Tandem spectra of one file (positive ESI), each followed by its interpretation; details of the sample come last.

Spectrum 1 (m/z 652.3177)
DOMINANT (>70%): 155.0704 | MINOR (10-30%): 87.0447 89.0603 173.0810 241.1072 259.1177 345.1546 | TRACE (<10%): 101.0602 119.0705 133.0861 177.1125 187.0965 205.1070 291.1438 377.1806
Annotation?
C29H50NO15+; most likely C29H46O15 as [M+NH4]+. No structure assigned. Elutes at 9.7 min.
Possible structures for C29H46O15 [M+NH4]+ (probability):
  COC(=O)CC(C)OC(=O)CC(C)OC(=O)CC(C)OC(=O)CC(C)OC(=O)CC(C)OC(=O)CC(C)OC(=O)CC(C)O (in silico), p=0.15
  something else, p=0.85
Peak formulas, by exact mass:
  87.0447: C4H7O2+
  89.0603: C4H9O2+
  101.0602: C5H9O2+
  119.0705: C5H11O3+
  133.0861: C6H13O3+
  155.0704: C8H11O3+
  173.0810: C8H13O4+
  205.1070: C9H17O5+
  241.1072: C12H17O5+
  259.1177: C12H19O6+
  291.1438: C13H23O7+
  345.1546: C16H25O8+
  377.1806: C17H29O9+

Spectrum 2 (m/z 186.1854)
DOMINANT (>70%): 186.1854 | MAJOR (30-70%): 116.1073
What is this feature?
C11H24NO+; most likely C11H23NO as [M+H]+. No structure assigned. Elutes at 9.7 min.
Possible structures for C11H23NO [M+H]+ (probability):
  N-[(2S)-2-methylbutyl]hexanamide, CCCCCC(=O)NCC(C)CC, p=0.21
  N-pentylhexanamide, CCCCCNC(=O)CCCCC, p=0.06
  something else, p=0.73
Peak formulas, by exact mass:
  116.1073: C6H14NO+ (loss of C5H10)
  186.1854: C11H24NO+ (precursor)

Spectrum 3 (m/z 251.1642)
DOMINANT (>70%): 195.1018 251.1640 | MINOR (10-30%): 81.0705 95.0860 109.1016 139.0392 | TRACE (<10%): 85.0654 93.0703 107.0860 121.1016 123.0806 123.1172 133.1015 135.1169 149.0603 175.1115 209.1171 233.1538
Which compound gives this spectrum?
Level 3: related to the [M+H]+ ion of Nootkatone, C=C(C)C1CCC2=CC(=O)CC(C)C2(C)C1, with +O2 (+31.9898 Da). So [M+H]+ of C15H22O3. The link is tentative. Elutes at 9.7 min.
Peak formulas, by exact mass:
  81.0705: C6H9+
  93.0703: C7H9+
  95.0860: C7H11+
  107.0860: C8H11+
  109.1016: C8H13+
  121.1016: C9H13+
  123.0806: C8H11O+
  123.1172: C9H15+
  133.1015: C10H13+
  135.1169: C10H15+
  195.1018: C11H15O3+ (loss of C4H8)
  209.1171: C12H17O3+ (loss of C3H6)
  233.1538: C15H21O2+ (loss of H2O)
  251.1640: C15H23O3+ (precursor)

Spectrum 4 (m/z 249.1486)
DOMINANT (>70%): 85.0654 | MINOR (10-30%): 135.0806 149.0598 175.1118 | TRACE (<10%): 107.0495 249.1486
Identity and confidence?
Composition C15H21O3+; not identified further. Elutes at 9.8 min.
Peak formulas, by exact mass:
  85.0654: C5H9O+
  107.0495: C7H7O+
  135.0806: C9H11O+
  149.0598: C9H9O2+
  175.1118: C12H15O+ (loss of C3H6O2)
  249.1486: C15H21O3+ (precursor)

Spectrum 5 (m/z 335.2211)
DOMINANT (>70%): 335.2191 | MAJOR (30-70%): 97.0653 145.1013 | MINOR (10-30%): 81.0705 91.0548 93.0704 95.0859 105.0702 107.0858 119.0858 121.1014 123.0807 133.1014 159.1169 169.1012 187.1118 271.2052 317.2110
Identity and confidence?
Not annotated. Elutes at 9.8 min.

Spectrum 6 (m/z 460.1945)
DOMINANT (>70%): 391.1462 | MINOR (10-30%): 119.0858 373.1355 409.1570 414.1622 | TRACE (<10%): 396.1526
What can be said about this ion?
No annotation. Elutes at 9.8 min.

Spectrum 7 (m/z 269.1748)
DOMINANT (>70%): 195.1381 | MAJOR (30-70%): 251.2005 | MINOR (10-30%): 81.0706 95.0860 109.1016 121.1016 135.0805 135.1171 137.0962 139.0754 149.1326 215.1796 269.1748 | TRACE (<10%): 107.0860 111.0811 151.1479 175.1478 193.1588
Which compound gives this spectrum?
Composition C15H25O4+; not identified further. Elutes at 9.8 min.
Peak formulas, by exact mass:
  81.0706: C6H9+
  95.0860: C7H11+
  107.0860: C8H11+
  109.1016: C8H13+
  111.0811: C7H11O+
  121.1016: C9H13+
  135.0805: C9H11O+
  135.1171: C10H15+
  137.0962: C9H13O+
  139.0754: C8H11O2+
  149.1326: C11H17+
  151.1479: C11H19+
  175.1478: C13H19+ (loss of C2H6O4)
  193.1588: C13H21O+ (loss of C2H4O3)
  195.1381: C12H19O2+ (loss of C3H6O2)
  269.1748: C15H25O4+ (precursor)

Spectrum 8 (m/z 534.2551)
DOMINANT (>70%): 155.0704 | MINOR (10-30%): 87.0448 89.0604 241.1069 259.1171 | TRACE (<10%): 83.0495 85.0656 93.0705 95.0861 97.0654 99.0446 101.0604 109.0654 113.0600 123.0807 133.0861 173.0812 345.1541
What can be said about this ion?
C24H40NO12+; most likely C24H36O12 as [M+NH4]+. No structure assigned. Elutes at 9.8 min.
Possible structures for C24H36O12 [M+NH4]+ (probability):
  CC1CC(=O)OC(C)CC(=O)OC(C)CC(=O)OC(C)CC(=O)OC(C)CC(=O)OC(C)CC(=O)O1, p=0.40
  something else, p=0.60
Peak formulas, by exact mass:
  83.0495: C5H7O+
  87.0448: C4H7O2+
  89.0604: C4H9O2+
  95.0861: C7H11+
  97.0654: C6H9O+
  99.0446: C5H7O2+
  101.0604: C5H9O2+
  109.0654: C7H9O+
  113.0600: C6H9O2+
  123.0807: C8H11O+
  155.0704: C8H11O3+
  173.0812: C8H13O4+
  241.1069: C12H17O5+

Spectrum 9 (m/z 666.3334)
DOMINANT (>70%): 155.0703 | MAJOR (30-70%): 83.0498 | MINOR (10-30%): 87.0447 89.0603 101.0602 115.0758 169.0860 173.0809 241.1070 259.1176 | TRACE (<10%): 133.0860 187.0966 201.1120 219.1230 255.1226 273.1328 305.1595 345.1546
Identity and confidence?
C30H52NO15+; most likely C30H48O15 as [M+NH4]+. No structure assigned. Elutes at 9.9 min.
Peak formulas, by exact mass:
  83.0498: C5H7O+
  87.0447: C4H7O2+
  89.0603: C4H9O2+
  101.0602: C5H9O2+
  115.0758: C6H11O2+
  133.0860: C6H13O3+
  155.0703: C8H11O3+
  169.0860: C9H13O3+
  173.0809: C8H13O4+
  187.0966: C9H15O4+
  241.1070: C12H17O5+
  255.1226: C13H19O5+
  259.1176: C12H19O6+
  305.1595: C14H25O7+
  345.1546: C16H25O8+

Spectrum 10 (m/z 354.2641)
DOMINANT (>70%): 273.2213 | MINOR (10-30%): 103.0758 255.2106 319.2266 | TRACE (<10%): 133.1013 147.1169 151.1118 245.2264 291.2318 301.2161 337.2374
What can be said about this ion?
C20H36NO4+; most likely C20H32O4 as [M+NH4]+. No structure assigned. Elutes at 9.9 min.
Peak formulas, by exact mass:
  103.0758: C5H11O2+
  147.1169: C11H15+
  151.1118: C10H15O+
  245.2264: C18H29+
  255.2106: C19H27+ (loss of CH9NO4)
  273.2213: C19H29O+ (loss of CH7NO3)
  301.2161: C20H29O2+ (loss of 2 H2O + NH3)
  319.2266: C20H31O3+ (loss of H2O + NH3)
  337.2374: C20H33O4+ (loss of NH3)

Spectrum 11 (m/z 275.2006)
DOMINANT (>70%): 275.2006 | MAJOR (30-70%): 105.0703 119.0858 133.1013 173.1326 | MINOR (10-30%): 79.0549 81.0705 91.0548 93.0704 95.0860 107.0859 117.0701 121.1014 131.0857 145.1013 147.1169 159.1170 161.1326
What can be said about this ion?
Composition C18H27O2+; not identified further. Elutes at 9.9 min.
Peak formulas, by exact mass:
  79.0549: C6H7+
  81.0705: C6H9+
  91.0548: C7H7+
  93.0704: C7H9+
  95.0860: C7H11+
  105.0703: C8H9+
  107.0859: C8H11+
  117.0701: C9H9+
  119.0858: C9H11+
  121.1014: C9H13+
  131.0857: C10H11+
  133.1013: C10H13+
  145.1013: C11H13+
  147.1169: C11H15+
  159.1170: C12H15+
  161.1326: C12H17+
  173.1326: C13H17+
  275.2006: C18H27O2+ (precursor)

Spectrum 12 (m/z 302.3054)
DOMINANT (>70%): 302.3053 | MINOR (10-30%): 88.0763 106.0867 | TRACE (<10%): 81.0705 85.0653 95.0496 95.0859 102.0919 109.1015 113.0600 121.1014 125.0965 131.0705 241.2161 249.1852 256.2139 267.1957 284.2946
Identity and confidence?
Composition C18H40NO2+; not identified further. Elutes at 9.9 min.
Peak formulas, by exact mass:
  81.0705: C6H9+
  85.0653: C5H9O+
  95.0859: C7H11+
  109.1015: C8H13+
  121.1014: C9H13+
  125.0965: C8H13O+
  284.2946: C18H38NO+ (loss of H2O)
  302.3053: C18H40NO2+ (precursor)

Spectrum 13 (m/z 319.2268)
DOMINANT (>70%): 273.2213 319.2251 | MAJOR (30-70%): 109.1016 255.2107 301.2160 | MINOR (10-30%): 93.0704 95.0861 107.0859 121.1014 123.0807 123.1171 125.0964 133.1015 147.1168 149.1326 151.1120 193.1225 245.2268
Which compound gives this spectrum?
Unknown. Elutes at 9.9 min.

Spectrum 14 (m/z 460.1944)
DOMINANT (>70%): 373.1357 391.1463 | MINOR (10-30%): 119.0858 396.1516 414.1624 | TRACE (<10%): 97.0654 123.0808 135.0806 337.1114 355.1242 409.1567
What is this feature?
No annotation. Elutes at 9.9 min.

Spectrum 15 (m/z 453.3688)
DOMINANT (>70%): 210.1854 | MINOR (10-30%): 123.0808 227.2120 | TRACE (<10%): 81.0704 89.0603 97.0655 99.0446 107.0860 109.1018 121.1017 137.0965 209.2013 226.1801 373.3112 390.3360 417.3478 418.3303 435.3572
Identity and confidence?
Tentative composition C26H49N2O4+. Elutes at 9.9 min.
Peak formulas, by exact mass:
  81.0704: C6H9+
  97.0655: C6H9O+
  99.0446: C5H7O2+
  107.0860: C8H11+
  109.1018: C8H13+
  121.1017: C9H13+
  123.0808: C8H11O+
  137.0965: C9H13O+
  209.2013: C13H25N2+
  210.1854: C13H24NO+
  226.1801: C13H24NO2+
  227.2120: C13H27N2O+
  373.3112: C25H41O2+ (loss of CH8N2O2)
  417.3478: C26H45N2O2+ (loss of 2 H2O)

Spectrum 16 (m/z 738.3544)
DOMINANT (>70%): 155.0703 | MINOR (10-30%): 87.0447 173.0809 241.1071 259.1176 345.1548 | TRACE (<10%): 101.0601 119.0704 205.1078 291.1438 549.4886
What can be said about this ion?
C33H56NO17+; most likely C33H52O17 as [M+NH4]+. No structure assigned. Elutes at 9.9 min.
Possible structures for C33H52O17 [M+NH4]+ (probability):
  COC(=O)CC(C)OC(=O)CC(C)OC(=O)CC(C)OC(=O)CC(C)OC(=O)CC(C)OC(=O)CC(C)OC(=O)CC(C)OC(=O)CC(C)O (in silico), p=0.19
  something else, p=0.81
Peak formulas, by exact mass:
  87.0447: C4H7O2+
  101.0601: C5H9O2+
  119.0704: C5H11O3+
  155.0703: C8H11O3+
  173.0809: C8H13O4+
  205.1078: C9H17O5+
  241.1071: C12H17O5+
  259.1176: C12H19O6+
  291.1438: C13H23O7+
  345.1548: C16H25O8+

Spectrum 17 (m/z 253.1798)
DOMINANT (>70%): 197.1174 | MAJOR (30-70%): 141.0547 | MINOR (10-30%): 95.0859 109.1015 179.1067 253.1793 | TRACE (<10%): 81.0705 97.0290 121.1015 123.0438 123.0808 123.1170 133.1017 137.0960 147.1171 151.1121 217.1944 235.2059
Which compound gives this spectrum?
Composition C15H25O3+; not identified further. Elutes at 10.0 min.
Peak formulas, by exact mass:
  81.0705: C6H9+
  95.0859: C7H11+
  97.0290: C5H5O2+
  109.1015: C8H13+
  121.1015: C9H13+
  123.0438: C7H7O2+
  123.0808: C8H11O+
  123.1170: C9H15+
  133.1017: C10H13+
  137.0960: C9H13O+
  141.0547: C7H9O3+
  147.1171: C11H15+
  151.1121: C10H15O+
  179.1067: C11H15O2+ (loss of C4H10O)
  197.1174: C11H17O3+ (loss of C4H8)
  253.1793: C15H25O3+ (precursor)

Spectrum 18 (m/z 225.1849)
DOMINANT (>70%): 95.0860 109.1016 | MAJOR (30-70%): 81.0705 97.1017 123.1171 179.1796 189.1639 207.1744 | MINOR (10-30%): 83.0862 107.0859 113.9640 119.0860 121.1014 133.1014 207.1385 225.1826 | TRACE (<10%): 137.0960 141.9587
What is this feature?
Composition C14H25O2+; not identified further. Elutes at 10.0 min.
Peak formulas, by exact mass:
  81.0705: C6H9+
  83.0862: C6H11+
  95.0860: C7H11+
  97.1017: C7H13+
  107.0859: C8H11+
  109.1016: C8H13+
  119.0860: C9H11+
  121.1014: C9H13+
  123.1171: C9H15+
  137.0960: C9H13O+ (loss of C5H12O)
  179.1796: C13H23+ (loss of CH2O2)
  189.1639: C14H21+ (loss of 2 H2O)
  207.1744: C14H23O+ (loss of H2O)

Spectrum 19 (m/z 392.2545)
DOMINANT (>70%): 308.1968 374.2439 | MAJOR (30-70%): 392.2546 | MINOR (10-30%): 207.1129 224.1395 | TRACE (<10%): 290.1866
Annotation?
Composition C21H34N3O4+; not identified further. Likely class: Benzene and substituted derivatives. Elutes at 10.0 min.
Peak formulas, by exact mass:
  207.1129: C11H15N2O2+
  224.1395: C11H18N3O2+
  290.1866: C16H24N3O2+
  308.1968: C16H26N3O3+ (loss of C5H8O)
  374.2439: C21H32N3O3+ (loss of H2O)
  392.2546: C21H34N3O4+ (precursor)

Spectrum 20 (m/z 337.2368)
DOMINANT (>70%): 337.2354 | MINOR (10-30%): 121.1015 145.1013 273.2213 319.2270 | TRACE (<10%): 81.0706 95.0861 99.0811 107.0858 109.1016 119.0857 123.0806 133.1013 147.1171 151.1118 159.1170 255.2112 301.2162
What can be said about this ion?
Unknown. Elutes at 10.0 min.

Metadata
Sample origin: Pseudo-nitzschia delicatissima
MS platform: Q Exactive
Sample metadata: extract: 20% methanol; method: Q Exactive, positive mode, top5 DDA; material: cell extract
Data set: Pseudonitzschia Cell Extracts 191228
Tags: Pseudo-Nitzschia, Metabolomics, GNPS
